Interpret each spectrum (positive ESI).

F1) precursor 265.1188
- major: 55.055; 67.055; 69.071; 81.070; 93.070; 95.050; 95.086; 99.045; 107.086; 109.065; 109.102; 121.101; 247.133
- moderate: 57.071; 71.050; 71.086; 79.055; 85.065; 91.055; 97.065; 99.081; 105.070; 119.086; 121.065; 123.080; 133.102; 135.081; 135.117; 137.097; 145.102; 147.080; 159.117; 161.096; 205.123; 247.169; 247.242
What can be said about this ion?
Composition C13H17N2O4+; not identified further. (p = 0.95). Retention time: 427 s.
Fragment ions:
m/z 55.055 C4H7+
m/z 57.071 C4H9+
m/z 67.055 C5H7+
m/z 69.071 C5H9+
m/z 71.050 C4H7O+
m/z 71.086 C5H11+
m/z 79.055 C6H7+
m/z 81.070 C6H9+
m/z 85.065 C5H9O+
m/z 91.055 C7H7+
m/z 93.070 C7H9+
m/z 95.050 C6H7O+
m/z 95.086 C7H11+
m/z 97.065 C6H9O+
m/z 99.045 C5H7O2+
m/z 99.081 C6H11O+
m/z 105.070 C8H9+
m/z 107.086 C8H11+
m/z 109.065 C7H9O+
m/z 109.102 C8H13+
m/z 119.086 C9H11+
m/z 121.065 C8H9O+
m/z 121.101 C9H13+
m/z 123.080 C8H11O+
m/z 133.102 C10H13+
m/z 135.081 C9H11O+
m/z 135.117 C10H15+
m/z 137.097 C9H13O+
m/z 145.102 C11H13+
m/z 147.080 C10H11O+
m/z 159.117 C12H15+
m/z 161.096 C11H13O+

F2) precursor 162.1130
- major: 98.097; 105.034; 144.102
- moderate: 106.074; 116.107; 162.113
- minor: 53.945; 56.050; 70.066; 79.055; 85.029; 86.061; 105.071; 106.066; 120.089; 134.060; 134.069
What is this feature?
Composition C7H16NO3+; not identified further. Likely class: Carboxylic acids and derivatives. (p = 1.00). Retention time: 416 s.
Fragment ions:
m/z 56.050 C3H6N+
m/z 70.066 C4H8N+ (loss of C3H8O3)
m/z 79.055 C6H7+ (loss of CH9NO3)
m/z 85.029 C4H5O2+ (loss of C3H11NO)
m/z 86.061 C4H8NO+ (loss of C3H8O2)
m/z 98.097 C6H12N+ (loss of CH2O2 + H2O)
m/z 116.107 C6H14NO+ (loss of CH2O2)
m/z 144.102 C7H14NO2+ (loss of H2O)
m/z 162.113 C7H16NO3+ precursor

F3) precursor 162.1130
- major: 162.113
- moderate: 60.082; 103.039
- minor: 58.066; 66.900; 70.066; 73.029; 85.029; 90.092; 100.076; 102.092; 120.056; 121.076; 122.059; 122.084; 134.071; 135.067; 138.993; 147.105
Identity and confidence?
Composition C7H16NO3+; not identified further. (p = 1.00). Retention time: 725 s.
Fragment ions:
m/z 58.066 C3H8N+
m/z 60.082 C3H10N+
m/z 70.066 C4H8N+ (loss of C3H8O3)
m/z 73.029 C3H5O2+ (loss of C4H11NO)
m/z 85.029 C4H5O2+ (loss of C3H11NO)
m/z 90.092 C4H12NO+ (loss of C3H4O2)
m/z 100.076 C5H10NO+ (loss of C2H6O2)
m/z 102.092 C5H12NO+ (loss of C2H4O2)
m/z 103.039 C4H7O3+ (loss of C3H9N)
m/z 162.113 C7H16NO3+ precursor

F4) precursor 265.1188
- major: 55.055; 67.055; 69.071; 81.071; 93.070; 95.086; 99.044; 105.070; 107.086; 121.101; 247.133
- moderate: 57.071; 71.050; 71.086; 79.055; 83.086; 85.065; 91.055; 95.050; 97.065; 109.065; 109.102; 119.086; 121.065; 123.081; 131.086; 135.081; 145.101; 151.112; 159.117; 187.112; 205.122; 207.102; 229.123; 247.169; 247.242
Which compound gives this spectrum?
Composition C13H17N2O4+; not identified further. (p = 0.95). Retention time: 426 s.
Fragment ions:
m/z 55.055 C4H7+
m/z 57.071 C4H9+
m/z 67.055 C5H7+
m/z 69.071 C5H9+
m/z 71.050 C4H7O+
m/z 71.086 C5H11+
m/z 79.055 C6H7+
m/z 81.071 C6H9+
m/z 83.086 C6H11+
m/z 85.065 C5H9O+
m/z 91.055 C7H7+
m/z 93.070 C7H9+
m/z 95.050 C6H7O+
m/z 95.086 C7H11+
m/z 97.065 C6H9O+
m/z 99.044 C5H7O2+
m/z 105.070 C8H9+
m/z 107.086 C8H11+
m/z 109.065 C7H9O+
m/z 109.102 C8H13+
m/z 119.086 C9H11+
m/z 121.065 C8H9O+
m/z 121.101 C9H13+
m/z 123.081 C8H11O+
m/z 131.086 C10H11+
m/z 135.081 C9H11O+
m/z 145.101 C11H13+
m/z 151.112 C10H15O+
m/z 159.117 C12H15+
m/z 207.102 C12H15O3+ (loss of CH2N2O)

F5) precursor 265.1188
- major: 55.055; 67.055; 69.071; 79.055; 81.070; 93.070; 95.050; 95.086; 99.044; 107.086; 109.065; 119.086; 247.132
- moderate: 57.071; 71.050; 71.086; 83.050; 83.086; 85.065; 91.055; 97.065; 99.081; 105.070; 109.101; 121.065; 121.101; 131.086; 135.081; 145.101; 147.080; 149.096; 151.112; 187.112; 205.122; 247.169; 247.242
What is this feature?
Composition C13H17N2O4+; not identified further. (p = 0.95). Retention time: 429 s.
Fragment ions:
m/z 55.055 C4H7+
m/z 57.071 C4H9+
m/z 67.055 C5H7+
m/z 69.071 C5H9+
m/z 71.050 C4H7O+
m/z 71.086 C5H11+
m/z 79.055 C6H7+
m/z 81.070 C6H9+
m/z 83.050 C5H7O+
m/z 83.086 C6H11+
m/z 85.065 C5H9O+
m/z 91.055 C7H7+
m/z 93.070 C7H9+
m/z 95.050 C6H7O+
m/z 95.086 C7H11+
m/z 97.065 C6H9O+
m/z 99.044 C5H7O2+
m/z 99.081 C6H11O+
m/z 105.070 C8H9+
m/z 107.086 C8H11+
m/z 109.065 C7H9O+
m/z 109.101 C8H13+
m/z 119.086 C9H11+
m/z 121.065 C8H9O+
m/z 121.101 C9H13+
m/z 131.086 C10H11+
m/z 135.081 C9H11O+
m/z 145.101 C11H13+
m/z 147.080 C10H11O+
m/z 149.096 C10H13O+
m/z 151.112 C10H15O+

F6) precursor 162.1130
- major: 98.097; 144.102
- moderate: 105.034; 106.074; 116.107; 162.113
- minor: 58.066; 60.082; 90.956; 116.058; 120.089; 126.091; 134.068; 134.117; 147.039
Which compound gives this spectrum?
Composition C7H16NO3+; not identified further. Likely class: Carboxylic acids and derivatives. (p = 1.00). Retention time: 417 s.
Fragment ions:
m/z 58.066 C3H8N+
m/z 60.082 C3H10N+
m/z 98.097 C6H12N+ (loss of CH2O2 + H2O)
m/z 116.107 C6H14NO+ (loss of CH2O2)
m/z 126.091 C7H12NO+ (loss of 2 H2O)
m/z 134.117 C6H16NO2+ (loss of CO)
m/z 144.102 C7H14NO2+ (loss of H2O)
m/z 162.113 C7H16NO3+ precursor

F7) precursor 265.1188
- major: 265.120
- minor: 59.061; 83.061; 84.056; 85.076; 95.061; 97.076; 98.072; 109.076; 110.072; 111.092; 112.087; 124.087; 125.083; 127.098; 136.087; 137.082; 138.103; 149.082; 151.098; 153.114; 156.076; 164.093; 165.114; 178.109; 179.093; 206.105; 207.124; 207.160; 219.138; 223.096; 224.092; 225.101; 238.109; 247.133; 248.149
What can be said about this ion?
Best formula C13H16N2O4 as [M+H]+; not identified further. Retention time: 712 s.
Fragment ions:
m/z 59.061 C2H7N2+
m/z 83.061 C4H7N2+
m/z 85.076 C4H9N2+
m/z 95.061 C5H7N2+
m/z 97.076 C5H9N2+
m/z 109.076 C6H9N2+
m/z 111.092 C6H11N2+
m/z 137.082 C5H13O4+
m/z 149.082 C6H13O4+
m/z 164.093 C9H12N2O+•
m/z 165.114 C10H15NO+•
m/z 178.109 C10H14N2O+•
m/z 206.105 C11H14N2O2+•
m/z 223.096 C12H15O4+ (loss of CH2N2)
m/z 224.092 C11H14NO4+ (loss of C2H3N)
m/z 225.101 C11H15NO4+•
m/z 238.109 C12H16NO4+ (loss of HCN)
m/z 265.120 C13H17N2O4+ precursor

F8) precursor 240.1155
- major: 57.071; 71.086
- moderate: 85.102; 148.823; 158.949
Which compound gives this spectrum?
Composition C13H19ClNO+; not identified further. (p = 0.93). Retention time: 624 s.
Fragment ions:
m/z 57.071 C4H9+
m/z 71.086 C5H11+
m/z 85.102 C6H13+

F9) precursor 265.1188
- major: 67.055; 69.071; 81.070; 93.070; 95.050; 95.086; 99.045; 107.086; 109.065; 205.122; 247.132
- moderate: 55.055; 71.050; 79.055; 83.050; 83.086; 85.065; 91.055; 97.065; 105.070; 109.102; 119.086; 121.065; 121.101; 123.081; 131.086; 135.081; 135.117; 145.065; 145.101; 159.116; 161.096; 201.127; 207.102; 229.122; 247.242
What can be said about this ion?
Composition C13H17N2O4+; not identified further. (p = 0.95). Retention time: 510 s.
Fragment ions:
m/z 55.055 C4H7+
m/z 67.055 C5H7+
m/z 69.071 C5H9+
m/z 71.050 C4H7O+
m/z 79.055 C6H7+
m/z 81.070 C6H9+
m/z 83.050 C5H7O+
m/z 83.086 C6H11+
m/z 85.065 C5H9O+
m/z 91.055 C7H7+
m/z 93.070 C7H9+
m/z 95.050 C6H7O+
m/z 95.086 C7H11+
m/z 97.065 C6H9O+
m/z 99.045 C5H7O2+
m/z 105.070 C8H9+
m/z 107.086 C8H11+
m/z 109.065 C7H9O+
m/z 109.102 C8H13+
m/z 119.086 C9H11+
m/z 121.065 C8H9O+
m/z 121.101 C9H13+
m/z 123.081 C8H11O+
m/z 131.086 C10H11+
m/z 135.081 C9H11O+
m/z 135.117 C10H15+
m/z 145.065 C10H9O+
m/z 145.101 C11H13+
m/z 159.116 C12H15+
m/z 161.096 C11H13O+
m/z 207.102 C12H15O3+ (loss of CH2N2O)

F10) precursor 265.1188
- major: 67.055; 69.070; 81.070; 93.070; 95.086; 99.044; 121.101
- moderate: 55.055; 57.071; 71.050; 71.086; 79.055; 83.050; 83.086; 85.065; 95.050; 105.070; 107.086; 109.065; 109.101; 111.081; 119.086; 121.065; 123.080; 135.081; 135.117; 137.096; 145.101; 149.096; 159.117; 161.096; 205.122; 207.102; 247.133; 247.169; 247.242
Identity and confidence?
Composition C13H17N2O4+; not identified further. (p = 0.95). Retention time: 441 s.
Fragment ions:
m/z 55.055 C4H7+
m/z 57.071 C4H9+
m/z 67.055 C5H7+
m/z 69.070 C5H9+
m/z 71.050 C4H7O+
m/z 71.086 C5H11+
m/z 79.055 C6H7+
m/z 81.070 C6H9+
m/z 83.050 C5H7O+
m/z 83.086 C6H11+
m/z 85.065 C5H9O+
m/z 93.070 C7H9+
m/z 95.050 C6H7O+
m/z 95.086 C7H11+
m/z 99.044 C5H7O2+
m/z 105.070 C8H9+
m/z 107.086 C8H11+
m/z 109.065 C7H9O+
m/z 109.101 C8H13+
m/z 111.081 C7H11O+
m/z 119.086 C9H11+
m/z 121.065 C8H9O+
m/z 121.101 C9H13+
m/z 123.080 C8H11O+
m/z 135.081 C9H11O+
m/z 135.117 C10H15+
m/z 137.096 C9H13O+
m/z 145.101 C11H13+
m/z 149.096 C10H13O+
m/z 159.117 C12H15+
m/z 161.096 C11H13O+
m/z 207.102 C12H15O3+ (loss of CH2N2O)

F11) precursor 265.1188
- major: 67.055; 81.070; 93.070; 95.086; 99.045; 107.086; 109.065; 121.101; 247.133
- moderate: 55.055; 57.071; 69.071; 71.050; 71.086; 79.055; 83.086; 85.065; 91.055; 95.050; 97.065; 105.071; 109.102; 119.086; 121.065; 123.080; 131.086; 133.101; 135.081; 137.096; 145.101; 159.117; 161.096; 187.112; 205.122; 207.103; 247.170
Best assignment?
Composition C13H17N2O4+; not identified further. (p = 0.95). Retention time: 427 s.
Fragment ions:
m/z 55.055 C4H7+
m/z 57.071 C4H9+
m/z 67.055 C5H7+
m/z 69.071 C5H9+
m/z 71.050 C4H7O+
m/z 71.086 C5H11+
m/z 79.055 C6H7+
m/z 81.070 C6H9+
m/z 83.086 C6H11+
m/z 85.065 C5H9O+
m/z 91.055 C7H7+
m/z 93.070 C7H9+
m/z 95.050 C6H7O+
m/z 95.086 C7H11+
m/z 97.065 C6H9O+
m/z 99.045 C5H7O2+
m/z 105.071 C8H9+
m/z 107.086 C8H11+
m/z 109.065 C7H9O+
m/z 109.102 C8H13+
m/z 119.086 C9H11+
m/z 121.065 C8H9O+
m/z 121.101 C9H13+
m/z 123.080 C8H11O+
m/z 131.086 C10H11+
m/z 133.101 C10H13+
m/z 135.081 C9H11O+
m/z 137.096 C9H13O+
m/z 145.101 C11H13+
m/z 159.117 C12H15+
m/z 161.096 C11H13O+
m/z 207.103 C12H15O3+ (loss of CH2N2O)

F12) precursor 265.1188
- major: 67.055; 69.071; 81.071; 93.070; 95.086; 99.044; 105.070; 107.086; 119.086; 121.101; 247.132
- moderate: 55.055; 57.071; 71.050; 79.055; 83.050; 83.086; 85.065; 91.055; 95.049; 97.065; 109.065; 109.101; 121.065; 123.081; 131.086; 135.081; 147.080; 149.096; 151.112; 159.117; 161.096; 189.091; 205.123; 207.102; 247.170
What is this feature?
Composition C13H17N2O4+; not identified further. (p = 0.95). Retention time: 453 s.
Fragment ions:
m/z 55.055 C4H7+
m/z 57.071 C4H9+
m/z 67.055 C5H7+
m/z 69.071 C5H9+
m/z 71.050 C4H7O+
m/z 79.055 C6H7+
m/z 81.071 C6H9+
m/z 83.050 C5H7O+
m/z 83.086 C6H11+
m/z 85.065 C5H9O+
m/z 91.055 C7H7+
m/z 93.070 C7H9+
m/z 95.049 C6H7O+
m/z 95.086 C7H11+
m/z 97.065 C6H9O+
m/z 99.044 C5H7O2+
m/z 105.070 C8H9+
m/z 107.086 C8H11+
m/z 109.065 C7H9O+
m/z 109.101 C8H13+
m/z 119.086 C9H11+
m/z 121.065 C8H9O+
m/z 121.101 C9H13+
m/z 123.081 C8H11O+
m/z 131.086 C10H11+
m/z 135.081 C9H11O+
m/z 147.080 C10H11O+
m/z 149.096 C10H13O+
m/z 151.112 C10H15O+
m/z 159.117 C12H15+
m/z 161.096 C11H13O+
m/z 189.091 C12H13O2+ (loss of CH4N2O2)
m/z 207.102 C12H15O3+ (loss of CH2N2O)

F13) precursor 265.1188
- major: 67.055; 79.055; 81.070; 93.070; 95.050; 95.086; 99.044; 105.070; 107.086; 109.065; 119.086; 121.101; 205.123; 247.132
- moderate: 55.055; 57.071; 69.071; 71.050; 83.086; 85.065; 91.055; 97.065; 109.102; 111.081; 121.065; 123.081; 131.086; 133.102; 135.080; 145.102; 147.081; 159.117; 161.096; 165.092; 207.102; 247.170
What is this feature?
Composition C13H17N2O4+; not identified further. (p = 0.95). Retention time: 439 s.
Fragment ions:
m/z 55.055 C4H7+
m/z 57.071 C4H9+
m/z 67.055 C5H7+
m/z 69.071 C5H9+
m/z 71.050 C4H7O+
m/z 79.055 C6H7+
m/z 81.070 C6H9+
m/z 83.086 C6H11+
m/z 85.065 C5H9O+
m/z 91.055 C7H7+
m/z 93.070 C7H9+
m/z 95.050 C6H7O+
m/z 95.086 C7H11+
m/z 97.065 C6H9O+
m/z 99.044 C5H7O2+
m/z 105.070 C8H9+
m/z 107.086 C8H11+
m/z 109.065 C7H9O+
m/z 109.102 C8H13+
m/z 111.081 C7H11O+
m/z 119.086 C9H11+
m/z 121.065 C8H9O+
m/z 121.101 C9H13+
m/z 123.081 C8H11O+
m/z 131.086 C10H11+
m/z 133.102 C10H13+
m/z 135.080 C9H11O+
m/z 145.102 C11H13+
m/z 147.081 C10H11O+
m/z 159.117 C12H15+
m/z 161.096 C11H13O+
m/z 165.092 C10H13O2+
m/z 207.102 C12H15O3+ (loss of CH2N2O)

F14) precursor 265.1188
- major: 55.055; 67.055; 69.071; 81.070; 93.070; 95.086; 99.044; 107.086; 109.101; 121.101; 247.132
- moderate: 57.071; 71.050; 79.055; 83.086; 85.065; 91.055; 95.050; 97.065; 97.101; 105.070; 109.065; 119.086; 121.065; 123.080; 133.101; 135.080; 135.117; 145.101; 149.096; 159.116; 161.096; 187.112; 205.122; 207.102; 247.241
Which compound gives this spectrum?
Composition C13H17N2O4+; not identified further. (p = 0.95). Retention time: 449 s.
Fragment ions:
m/z 55.055 C4H7+
m/z 57.071 C4H9+
m/z 67.055 C5H7+
m/z 69.071 C5H9+
m/z 71.050 C4H7O+
m/z 79.055 C6H7+
m/z 81.070 C6H9+
m/z 83.086 C6H11+
m/z 85.065 C5H9O+
m/z 91.055 C7H7+
m/z 93.070 C7H9+
m/z 95.050 C6H7O+
m/z 95.086 C7H11+
m/z 97.065 C6H9O+
m/z 97.101 C7H13+
m/z 99.044 C5H7O2+
m/z 105.070 C8H9+
m/z 107.086 C8H11+
m/z 109.065 C7H9O+
m/z 109.101 C8H13+
m/z 119.086 C9H11+
m/z 121.065 C8H9O+
m/z 121.101 C9H13+
m/z 123.080 C8H11O+
m/z 133.101 C10H13+
m/z 135.080 C9H11O+
m/z 135.117 C10H15+
m/z 145.101 C11H13+
m/z 149.096 C10H13O+
m/z 159.116 C12H15+
m/z 161.096 C11H13O+
m/z 207.102 C12H15O3+ (loss of CH2N2O)

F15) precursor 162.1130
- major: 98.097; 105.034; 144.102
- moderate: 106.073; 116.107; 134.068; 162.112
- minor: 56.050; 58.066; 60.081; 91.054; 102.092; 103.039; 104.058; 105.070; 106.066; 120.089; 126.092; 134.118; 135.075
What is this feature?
Composition C7H16NO3+; not identified further. Likely class: Carboxylic acids and derivatives. (p = 1.00). Retention time: 415 s.
Fragment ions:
m/z 56.050 C3H6N+
m/z 58.066 C3H8N+
m/z 60.081 C3H10N+
m/z 91.054 C7H7+ (loss of H9NO3)
m/z 98.097 C6H12N+ (loss of CH2O2 + H2O)
m/z 102.092 C5H12NO+ (loss of C2H4O2)
m/z 103.039 C4H7O3+ (loss of C3H9N)
m/z 116.107 C6H14NO+ (loss of CH2O2)
m/z 126.092 C7H12NO+ (loss of 2 H2O)
m/z 134.118 C6H16NO2+ (loss of CO)
m/z 144.102 C7H14NO2+ (loss of H2O)
m/z 162.112 C7H16NO3+ precursor

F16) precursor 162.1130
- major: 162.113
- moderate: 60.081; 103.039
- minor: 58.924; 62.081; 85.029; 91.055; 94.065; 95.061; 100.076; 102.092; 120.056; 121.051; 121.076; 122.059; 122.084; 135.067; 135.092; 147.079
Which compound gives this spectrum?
Composition C7H16NO3+; not identified further. (p = 0.99). Retention time: 724 s.
Fragment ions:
m/z 60.081 C3H10N+
m/z 85.029 C4H5O2+ (loss of C3H11NO)
m/z 91.055 C7H7+ (loss of H9NO3)
m/z 94.065 C6H8N+ (loss of CH8O3)
m/z 100.076 C5H10NO+ (loss of C2H6O2)
m/z 102.092 C5H12NO+ (loss of C2H4O2)
m/z 103.039 C4H7O3+ (loss of C3H9N)
m/z 162.113 C7H16NO3+ precursor

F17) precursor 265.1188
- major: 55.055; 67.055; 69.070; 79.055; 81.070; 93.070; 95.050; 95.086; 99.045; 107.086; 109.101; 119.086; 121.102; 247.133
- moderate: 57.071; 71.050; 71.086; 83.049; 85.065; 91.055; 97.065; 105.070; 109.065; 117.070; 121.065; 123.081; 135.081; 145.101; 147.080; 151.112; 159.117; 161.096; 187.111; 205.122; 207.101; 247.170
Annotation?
Composition C13H17N2O4+; not identified further. (p = 0.95). Retention time: 434 s.
Fragment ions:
m/z 55.055 C4H7+
m/z 57.071 C4H9+
m/z 67.055 C5H7+
m/z 69.070 C5H9+
m/z 71.050 C4H7O+
m/z 71.086 C5H11+
m/z 79.055 C6H7+
m/z 81.070 C6H9+
m/z 83.049 C5H7O+
m/z 85.065 C5H9O+
m/z 91.055 C7H7+
m/z 93.070 C7H9+
m/z 95.050 C6H7O+
m/z 95.086 C7H11+
m/z 97.065 C6H9O+
m/z 99.045 C5H7O2+
m/z 105.070 C8H9+
m/z 107.086 C8H11+
m/z 109.065 C7H9O+
m/z 109.101 C8H13+
m/z 117.070 C9H9+
m/z 119.086 C9H11+
m/z 121.065 C8H9O+
m/z 121.102 C9H13+
m/z 123.081 C8H11O+
m/z 135.081 C9H11O+
m/z 145.101 C11H13+
m/z 147.080 C10H11O+
m/z 151.112 C10H15O+
m/z 159.117 C12H15+
m/z 161.096 C11H13O+
m/z 207.101 C12H15O3+ (loss of CH2N2O)

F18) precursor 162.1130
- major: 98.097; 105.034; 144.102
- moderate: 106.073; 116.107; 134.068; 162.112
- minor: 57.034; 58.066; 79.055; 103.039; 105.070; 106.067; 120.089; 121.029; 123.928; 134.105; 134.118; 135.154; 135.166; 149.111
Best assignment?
Composition C7H16NO3+; not identified further. Likely class: Carboxylic acids and derivatives. (p = 1.00). Retention time: 417 s.
Fragment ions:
m/z 57.034 C3H5O+
m/z 58.066 C3H8N+
m/z 79.055 C6H7+ (loss of CH9NO3)
m/z 98.097 C6H12N+ (loss of CH2O2 + H2O)
m/z 103.039 C4H7O3+ (loss of C3H9N)
m/z 116.107 C6H14NO+ (loss of CH2O2)
m/z 134.118 C6H16NO2+ (loss of CO)
m/z 144.102 C7H14NO2+ (loss of H2O)
m/z 162.112 C7H16NO3+ precursor

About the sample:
Source given for the study: chemicals
Instrument: Q Exactive Plus
Study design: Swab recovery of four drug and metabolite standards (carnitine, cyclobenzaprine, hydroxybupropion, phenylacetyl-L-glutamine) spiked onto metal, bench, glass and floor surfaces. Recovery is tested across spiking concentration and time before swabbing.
This injection: dose: 100 uM; time: 45 min; material: carnitine; setting: Floor surface
Dataset: Swabbing Project Massive Documents data
MassIVE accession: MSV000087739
